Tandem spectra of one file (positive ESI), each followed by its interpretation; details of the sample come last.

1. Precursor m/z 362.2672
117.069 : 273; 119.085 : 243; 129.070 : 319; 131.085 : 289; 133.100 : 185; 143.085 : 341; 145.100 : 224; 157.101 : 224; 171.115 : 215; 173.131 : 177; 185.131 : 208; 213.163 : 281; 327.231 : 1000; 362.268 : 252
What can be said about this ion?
Ion formula probably C22H36NO3+. tR 48 s.
Fragment ions: 119.085: C9H11+ | 129.070: C10H9+ | 131.085: C10H11+ | 143.085: C11H11+ | 157.101: C12H13+ | 213.163: C16H21+ | 327.231: C22H31O2+ | 362.268: C22H36NO3+ precursor

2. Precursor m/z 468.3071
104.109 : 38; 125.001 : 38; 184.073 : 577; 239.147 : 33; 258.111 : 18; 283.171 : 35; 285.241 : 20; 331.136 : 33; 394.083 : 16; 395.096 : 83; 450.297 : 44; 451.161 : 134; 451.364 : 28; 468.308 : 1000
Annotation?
Composition C22H47NO7P+; not identified further. Likely class: Glycerophospholipids. tR 56 s.
Fragment ions: 125.001: C2H6O4P+ | 184.073: C5H15NO4P+ | 450.297: C22H45NO6P+ | 468.308: C22H47NO7P+ precursor

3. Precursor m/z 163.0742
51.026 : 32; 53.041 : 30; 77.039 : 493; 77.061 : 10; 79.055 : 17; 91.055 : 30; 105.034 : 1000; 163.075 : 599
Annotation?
Composition C10H11O2+; not identified further. tR 58 s.
Fragment ions: 77.039: C6H5+ | 105.034: C7H5O+ | 163.075: C10H11O2+ precursor
Possible structures (probability): Allyl benzoate, C=CCOC(=O)c1ccccc1 as [M+H]+, p=0.32 | Benzoylacetone, CC(=O)CC(=O)c1ccccc1 as [M+H]+, p=0.07 | cyclopropyl benzoate, O=C(OC1CC1)c1ccccc1 as [M+H]+, p=0.04 | 3-hydroxypropyl benzoate, O=C(OCCCO)c1ccccc1 as [M+H-H2O]+, p=0.03 | 2-hydroxypropyl benzoate, CC(O)COC(=O)c1ccccc1 as [M+H-H2O]+, p=0.03 | not listed, p=0.51

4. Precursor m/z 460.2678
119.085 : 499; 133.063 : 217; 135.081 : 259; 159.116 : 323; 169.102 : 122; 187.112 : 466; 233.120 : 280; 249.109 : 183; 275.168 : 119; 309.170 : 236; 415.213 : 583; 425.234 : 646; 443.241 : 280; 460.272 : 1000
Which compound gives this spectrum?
Composition C26H38NO6+; not identified further. tR 64 s.
Fragment ions: 119.085: C9H11+ | 135.081: C9H11O+ | 169.102: C13H13+ | 187.112: C13H15O+ | 233.120: C17H15N+• | 309.170: C17H25O5+ | 415.213: C24H31O6+ | 425.234: C26H33O5+ | 443.241: C26H35O6+ | 460.272: C26H38NO6+ precursor

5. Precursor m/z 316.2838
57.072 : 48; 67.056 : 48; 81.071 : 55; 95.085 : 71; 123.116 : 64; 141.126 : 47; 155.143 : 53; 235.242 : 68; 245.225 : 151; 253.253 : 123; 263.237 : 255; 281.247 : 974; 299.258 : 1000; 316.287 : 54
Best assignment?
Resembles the [M+NH4]+ spectrum of Nephromopsic acid (CCCCCCCCCCCCCC1OC(=O)C(C)C1C(=O)O, m/z 344.2795); the precursor differs by -CO. (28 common, 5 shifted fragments) Formula C18H34O3, [M+NH4]+. The scaffold is a hypothesis. tR 66 s.
Fragment ions: 81.071: C6H9+ | 95.085: C7H11+ | 123.116: C9H15+ | 235.242: C17H31+ | 253.253: C17H33O+ | 263.237: C18H31O+ | 281.247: C18H33O2+ | 299.258: C18H35O3+ | 316.287: C18H38NO3+ precursor

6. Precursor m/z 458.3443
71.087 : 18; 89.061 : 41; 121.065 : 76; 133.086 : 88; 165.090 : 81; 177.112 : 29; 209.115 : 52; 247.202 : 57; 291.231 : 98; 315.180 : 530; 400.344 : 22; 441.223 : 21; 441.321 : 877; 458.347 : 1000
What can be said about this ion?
Likely formula C25H44O6 ([M+NH4]+, ion C25H48NO6+). tR 92 s.
Fragment ions: 121.065: C8H9O+ | 165.090: C10H13O2+ | 315.180: C16H27O6+ | 441.321: C25H45O6+ | 458.347: C25H48NO6+ precursor
Possible structures for C25H44O6 [M+NH4]+ (probability): CCCCCCC(C)(C)c1ccc(OCCOCCOCCOCCOCCO)cc1, p=0.50 | CCCCCCCCCc1ccc(OCCOCCOCCOCCOCCO)cc1, p=0.06 | CCC(C)CCC(CC)c1ccc(OCCOCCOCCOCCOCCO)cc1, p=0.04 | CCCCCC(C)(CC)c1ccc(OCCOCCOCCOCCOCCO)cc1, p=0.04 | not listed, p=0.36

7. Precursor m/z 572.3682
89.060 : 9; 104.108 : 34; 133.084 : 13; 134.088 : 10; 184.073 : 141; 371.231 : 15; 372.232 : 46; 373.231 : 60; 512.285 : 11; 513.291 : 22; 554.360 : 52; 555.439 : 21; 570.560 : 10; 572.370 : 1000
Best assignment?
lysophosphatidylcholine; LPC 22:4; C30H54NO7P; [M+H]+. The chain is known only by its carbons and double bonds. tR 113 s.
Fragment ions: 104.108: C5H14NO+ | 184.073: C5H15NO4P+ | 372.232: C19H35NO4P+ | 554.360: C30H53NO6P+ | 572.370: C30H55NO7P+ precursor

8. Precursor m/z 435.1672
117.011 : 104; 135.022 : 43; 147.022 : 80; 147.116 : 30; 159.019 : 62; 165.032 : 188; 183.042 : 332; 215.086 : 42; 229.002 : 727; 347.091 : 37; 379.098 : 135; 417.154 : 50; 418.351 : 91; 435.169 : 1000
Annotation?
Likely formula C19H32O7P2 ([M+H]+, ion C19H33O7P2+). Likely class: Benzene and substituted derivatives. tR 119 s.
Fragment ions: 165.032: C5H10O4P+ | 215.086: C17H11+ | 229.002: C5H11O6P2+ | 435.169: C19H33O7P2+ precursor
Possible structures for C19H32O7P2 [M+H]+ (probability): CC(C)(C)c1ccc(OP2OCC(CO)(COP(O)O)CO2)c(C(C)(C)C)c1 (in silico), p=0.20 | not listed, p=0.80

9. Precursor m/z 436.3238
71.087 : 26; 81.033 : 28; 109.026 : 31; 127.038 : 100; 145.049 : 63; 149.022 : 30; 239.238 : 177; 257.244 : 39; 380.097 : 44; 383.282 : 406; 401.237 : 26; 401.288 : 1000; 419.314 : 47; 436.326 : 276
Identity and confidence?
Likely formula C22H42O7 ([M+NH4]+, ion C22H46NO7+). tR 132 s.
Fragment ions: 127.038: C6H7O3+ | 145.049: C6H9O4+ | 239.238: C16H31O+ | 383.282: C22H39O5+ | 401.288: C22H41O6+ | 436.326: C22H46NO7+ precursor
Possible structures for C22H42O7 [M+NH4]+ (probability): CCCCCCCCCCCCCCCC(=O)OCC1OC(O)C(O)C(O)C1O, p=0.14 | not listed, p=0.86

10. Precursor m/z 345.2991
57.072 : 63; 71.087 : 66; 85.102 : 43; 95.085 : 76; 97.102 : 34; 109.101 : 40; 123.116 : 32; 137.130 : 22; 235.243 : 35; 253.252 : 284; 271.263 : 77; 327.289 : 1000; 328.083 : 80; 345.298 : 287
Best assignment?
Composition C20H41O4+; not identified further. tR 190 s.
Fragment ions: 85.102: C6H13+ | 95.085: C7H11+ | 109.101: C8H13+ | 253.252: C17H33O+ | 271.263: C17H35O2+ | 327.289: C20H39O3+ | 345.298: C20H41O4+ precursor

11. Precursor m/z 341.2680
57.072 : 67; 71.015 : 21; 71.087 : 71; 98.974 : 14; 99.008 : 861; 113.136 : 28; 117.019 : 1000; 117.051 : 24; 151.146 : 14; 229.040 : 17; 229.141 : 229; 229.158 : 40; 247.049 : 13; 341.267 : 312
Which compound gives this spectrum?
Likely formula C20H36O4 ([M+H]+, ion C20H37O4+). Likely class: Fatty Acyls. Another ion of the same compound would help confirm this. tR 209 s.
Fragment ions: 99.008: C4H3O3+ | 117.019: C4H5O4+ | 341.267: C20H37O4+ precursor

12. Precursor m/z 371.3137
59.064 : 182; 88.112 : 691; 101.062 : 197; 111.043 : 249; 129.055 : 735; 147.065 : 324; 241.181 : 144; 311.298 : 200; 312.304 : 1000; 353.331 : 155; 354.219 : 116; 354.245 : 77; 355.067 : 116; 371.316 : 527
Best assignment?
Likely formula C22H42O4 ([M+H]+, ion C22H43O4+). tR 211 s.
Fragment ions: 129.055: C6H9O3+ | 147.065: C6H11O4+ | 241.181: C14H25O3+ | 371.316: C22H43O4+ precursor
Possible structures for C22H42O4 [M+H]+ (probability): Di(2-ethylhexyl) adipate, CCCCC(CC)COC(=O)CCCCC(=O)OCC(CC)CCCC, p=0.30 | Dioctyl adipate, CCCCCCCCOC(=O)CCCCC(=O)OCCCCCCCC, p=0.11 | not listed, p=0.59

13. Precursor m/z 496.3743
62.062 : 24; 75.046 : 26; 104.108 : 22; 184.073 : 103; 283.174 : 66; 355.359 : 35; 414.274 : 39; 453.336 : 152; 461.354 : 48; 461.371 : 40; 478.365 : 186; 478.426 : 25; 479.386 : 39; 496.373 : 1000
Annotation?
Composition C25H55NO6P+; not identified further. Likely class: Glycerophospholipids. tR 235 s.
Fragment ions: 104.108: C5H14NO+ | 184.073: C5H15NO4P+ | 355.359: C23H47O2+ | 453.336: C23H50O6P+ | 478.365: C25H53NO5P+ | 496.373: C25H55NO6P+ precursor

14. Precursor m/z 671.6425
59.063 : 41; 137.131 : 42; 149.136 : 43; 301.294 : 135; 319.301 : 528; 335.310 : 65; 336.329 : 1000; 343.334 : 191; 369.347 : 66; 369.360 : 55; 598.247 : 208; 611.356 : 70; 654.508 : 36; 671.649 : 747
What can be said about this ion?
Composition C44H83N2O2+; not identified further. tR 235 s.
Fragment ions: 319.301: C22H39O+ | 336.329: C22H42NO+ | 369.347: C22H45N2O2+ | 671.649: C44H83N2O2+ precursor

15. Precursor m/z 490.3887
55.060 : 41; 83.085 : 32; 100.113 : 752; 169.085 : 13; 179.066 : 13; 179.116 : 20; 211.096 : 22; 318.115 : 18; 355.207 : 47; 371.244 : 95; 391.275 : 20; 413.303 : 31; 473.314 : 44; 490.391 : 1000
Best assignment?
Likely formula C30H51NO4 ([M+H]+, ion C30H52NO4+). Likely class: Steroids and steroid derivatives. tR 248 s.
Fragment ions: 83.085: C6H11+ | 100.113: C6H14N+ | 413.303: C27H41O3+ | 490.391: C30H52NO4+ precursor

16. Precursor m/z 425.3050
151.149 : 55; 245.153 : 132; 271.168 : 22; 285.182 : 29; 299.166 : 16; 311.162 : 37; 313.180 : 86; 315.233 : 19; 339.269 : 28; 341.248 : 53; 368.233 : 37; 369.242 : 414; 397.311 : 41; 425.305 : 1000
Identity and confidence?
Composition C28H41O3+; not identified further. tR 257 s.
Fragment ions: 151.149: C11H19+ | 245.153: C16H21O2+ | 313.180: C20H25O3+ | 315.233: C21H31O2+ | 339.269: C24H35O+ | 341.248: C23H33O2+ | 369.242: C24H33O3+ | 397.311: C27H41O2+ | 425.305: C28H41O3+ precursor

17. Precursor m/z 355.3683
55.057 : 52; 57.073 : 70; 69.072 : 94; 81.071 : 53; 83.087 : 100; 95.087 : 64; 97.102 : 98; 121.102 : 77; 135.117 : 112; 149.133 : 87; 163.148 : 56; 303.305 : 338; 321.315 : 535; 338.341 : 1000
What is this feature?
Ion formula probably C22H47N2O+. tR 273 s.
Fragment ions: 81.071: C6H9+ | 95.087: C7H11+ | 97.102: C7H13+ | 121.102: C9H13+ | 135.117: C10H15+ | 149.133: C11H17+ | 163.148: C12H19+ | 338.341: C22H44NO+

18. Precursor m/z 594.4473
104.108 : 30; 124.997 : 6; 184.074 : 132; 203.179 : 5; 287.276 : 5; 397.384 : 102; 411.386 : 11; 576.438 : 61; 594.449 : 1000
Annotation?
Fragments are those of a lysophosphatidylcholine. Mass fits LPC 23:0, C31H64NO7P, as [M+H]+. tR 285 s.
Fragment ions: 104.108: C5H14NO+ | 184.074: C5H15NO4P+ | 397.384: C29H49+ | 576.438: C31H63NO6P+ | 594.449: C31H65NO7P+ precursor

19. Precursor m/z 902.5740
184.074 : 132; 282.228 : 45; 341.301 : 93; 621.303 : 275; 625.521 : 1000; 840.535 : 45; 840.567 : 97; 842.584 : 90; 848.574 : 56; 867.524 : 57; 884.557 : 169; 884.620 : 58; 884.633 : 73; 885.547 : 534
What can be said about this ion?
Lipid: PI 38:5 (C47H81O13P, [M+NH4]+). tR 287 s.
Fragment ions: 621.303: C29H50O12P+ | 840.535: C45H79NO11P+ | 885.547: C47H82O13P+

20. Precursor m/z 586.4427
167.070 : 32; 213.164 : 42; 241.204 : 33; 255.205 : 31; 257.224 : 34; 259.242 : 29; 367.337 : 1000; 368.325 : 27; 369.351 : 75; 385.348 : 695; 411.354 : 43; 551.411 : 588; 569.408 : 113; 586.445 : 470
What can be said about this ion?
Likely formula C36H56O5 ([M+NH4]+, ion C36H60NO5+). Likely class: Steroids and steroid derivatives. tR 313 s.
Fragment ions: 213.164: C16H21+ | 367.337: C27H43+ | 369.351: C27H45+ | 385.348: C27H45O+ | 551.411: C36H55O4+ | 586.445: C36H60NO5+ precursor

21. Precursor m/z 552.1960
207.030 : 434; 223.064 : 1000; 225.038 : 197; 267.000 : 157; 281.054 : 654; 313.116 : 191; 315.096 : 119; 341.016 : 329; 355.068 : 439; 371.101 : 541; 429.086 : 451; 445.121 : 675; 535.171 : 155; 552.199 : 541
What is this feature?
Best formula C23H35N3O9S as [M+Na]+; not identified further. tR 318 s.
Fragment ions: 223.064: C8H15O5S+ | 313.116: C15H18N2NaO4+ | 315.096: C14H16N2NaO5+ | 535.171: C23H32N2NaO9S+ | 552.199: C23H35N3NaO9S+ precursor

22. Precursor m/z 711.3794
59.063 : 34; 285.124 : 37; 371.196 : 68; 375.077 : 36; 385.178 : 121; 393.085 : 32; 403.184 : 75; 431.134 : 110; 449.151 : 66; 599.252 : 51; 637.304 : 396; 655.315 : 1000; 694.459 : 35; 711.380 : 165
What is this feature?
Ion C39H48FN8O4+; neutral C39H47FN8O4, RDBE 20; structure open. tR 321 s.
Fragment ions: 599.252: C31H32FN8O4+ | 637.304: C35H38FN8O3+ | 655.315: C35H40FN8O4+ | 711.380: C39H48FN8O4+ precursor

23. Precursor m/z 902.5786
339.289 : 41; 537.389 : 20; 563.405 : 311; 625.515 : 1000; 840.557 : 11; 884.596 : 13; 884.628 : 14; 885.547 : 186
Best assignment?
Composition C47H85NO13P+; not identified further. Likely class: Glycerophospholipids. tR 323 s.
Fragment ions: 339.289: C21H39O3+ | 885.547: C47H82O13P+

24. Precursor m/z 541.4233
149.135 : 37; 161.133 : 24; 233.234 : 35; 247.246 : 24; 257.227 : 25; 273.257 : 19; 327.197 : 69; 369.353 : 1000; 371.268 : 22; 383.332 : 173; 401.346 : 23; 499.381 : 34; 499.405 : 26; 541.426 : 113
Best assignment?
Composition C35H57O4+; not identified further. Likely class: Steroids and steroid derivatives. tR 326 s.
Fragment ions: 327.197: C21H27O3+ | 369.353: C27H45+ | 383.332: C27H43O+ | 541.426: C35H57O4+ precursor

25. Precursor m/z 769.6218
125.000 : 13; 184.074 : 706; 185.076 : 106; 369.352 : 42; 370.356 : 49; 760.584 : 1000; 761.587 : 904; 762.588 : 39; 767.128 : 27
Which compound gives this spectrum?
Precursor ion composition C44H86N2O6P+; no structure assigned. tR 401 s.
Fragment ions: 184.074: C5H15NO4P+ | 369.352: C27H45+

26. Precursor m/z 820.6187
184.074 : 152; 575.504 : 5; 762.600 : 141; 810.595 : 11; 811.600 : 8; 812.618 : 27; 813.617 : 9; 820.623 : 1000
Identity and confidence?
Lipid: PC O-40:6 (C48H86NO7P, [M+H]+). tR 429 s.
Fragment ions: 184.074: C5H15NO4P+ | 820.623: C48H87NO7P+ precursor

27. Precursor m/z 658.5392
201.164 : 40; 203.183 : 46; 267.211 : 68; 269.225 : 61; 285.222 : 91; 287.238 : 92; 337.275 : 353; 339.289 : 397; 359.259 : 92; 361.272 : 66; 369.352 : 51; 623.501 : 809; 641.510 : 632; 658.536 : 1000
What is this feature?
Formula C39H73NO5 ([M+Na]+), rings plus double bonds: 4. No structure assigned. tR 441 s.
Fragment ions: 201.164: C15H21+ | 267.211: C20H27+ | 285.222: C20H29O+ | 287.238: C20H31O+ | 337.275: C21H37O3+ | 359.259: C23H35O3+ | 641.510: C39H70NaO5+ | 658.536: C39H73NNaO5+ precursor

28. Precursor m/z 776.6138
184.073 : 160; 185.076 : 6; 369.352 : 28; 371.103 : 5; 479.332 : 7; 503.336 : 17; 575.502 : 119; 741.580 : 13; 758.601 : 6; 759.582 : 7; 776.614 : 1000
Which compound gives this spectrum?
Level 3: PC 35:0 | C43H86NO8P | [M+H]+. tR 447 s.
Fragment ions: 184.073: C5H15NO4P+ | 369.352: C27H45+ | 741.580: C43H82O7P+ | 776.614: C43H87NO8P+ precursor

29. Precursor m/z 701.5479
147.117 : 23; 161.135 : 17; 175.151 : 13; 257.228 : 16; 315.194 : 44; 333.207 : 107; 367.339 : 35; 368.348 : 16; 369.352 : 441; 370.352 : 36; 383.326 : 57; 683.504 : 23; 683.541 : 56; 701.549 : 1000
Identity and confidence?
Composition C47H73O4+; not identified further. Likely class: Steroids and steroid derivatives. tR 449 s.
Fragment ions: 147.117: C11H15+ | 333.207: C20H29O4+ | 367.339: C27H43+ | 369.352: C27H45+ | 683.541: C47H71O3+ | 701.549: C47H73O4+ precursor

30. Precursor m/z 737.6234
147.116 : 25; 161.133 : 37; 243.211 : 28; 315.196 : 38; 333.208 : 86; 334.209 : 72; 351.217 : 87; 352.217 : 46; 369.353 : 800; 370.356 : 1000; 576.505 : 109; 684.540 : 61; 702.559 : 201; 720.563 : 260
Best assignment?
Not annotated. tR 457 s.

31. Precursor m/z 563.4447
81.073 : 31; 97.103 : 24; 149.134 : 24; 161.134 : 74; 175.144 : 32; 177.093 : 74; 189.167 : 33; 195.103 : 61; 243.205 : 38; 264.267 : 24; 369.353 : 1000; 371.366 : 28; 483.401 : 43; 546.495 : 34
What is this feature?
Composition C38H59O3+; not identified further. Another ion of the same compound would help confirm this. tR 461 s.
Fragment ions: 369.353: C27H45+ | 483.401: C36H51+

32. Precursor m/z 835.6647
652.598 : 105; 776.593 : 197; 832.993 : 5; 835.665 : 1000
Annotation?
Lipid SM 42:2;O2 (C47H93N2O6P, [M+Na]+); chains and positions are not fixed. tR 468 s.
Fragment ions: 776.593: C44H84NNaO6P+ | 835.665: C47H93N2NaO6P+ precursor

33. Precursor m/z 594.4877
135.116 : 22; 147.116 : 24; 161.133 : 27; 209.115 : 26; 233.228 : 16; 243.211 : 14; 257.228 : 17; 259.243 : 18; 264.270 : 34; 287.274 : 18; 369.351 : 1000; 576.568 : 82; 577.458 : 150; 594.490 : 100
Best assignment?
Likely formula C39H60O3 ([M+NH4]+, ion C39H64NO3+). Likely class: Steroids and steroid derivatives. tR 482 s.
Fragment ions: 369.351: C27H45+ | 594.490: C39H64NO3+ precursor
Possible structures for C39H60O3 [M+NH4]+ (probability): CC(C)CCCC(C)C1CCC2C3CC=C4CC(OC(=O)CCCCCOc5ccccc5)CCC4(C)C3CCC12C, p=0.21 | CCCCCOc1ccc(C(=O)OC2CCC3(C)C(=CCC4C3CCC3(C)C(C(C)CCCC(C)C)CCC43)C2)cc1, p=0.19 | CCCCCCCCC1CCC2C3CC=C4CC(OC(=O)Oc5ccc(CCCCC)cc5)CCC4(C)C3CCC12C, p=0.14 | not listed, p=0.46

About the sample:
Run type: pooled QC
Method: reversed phase LC-QTOF
Study: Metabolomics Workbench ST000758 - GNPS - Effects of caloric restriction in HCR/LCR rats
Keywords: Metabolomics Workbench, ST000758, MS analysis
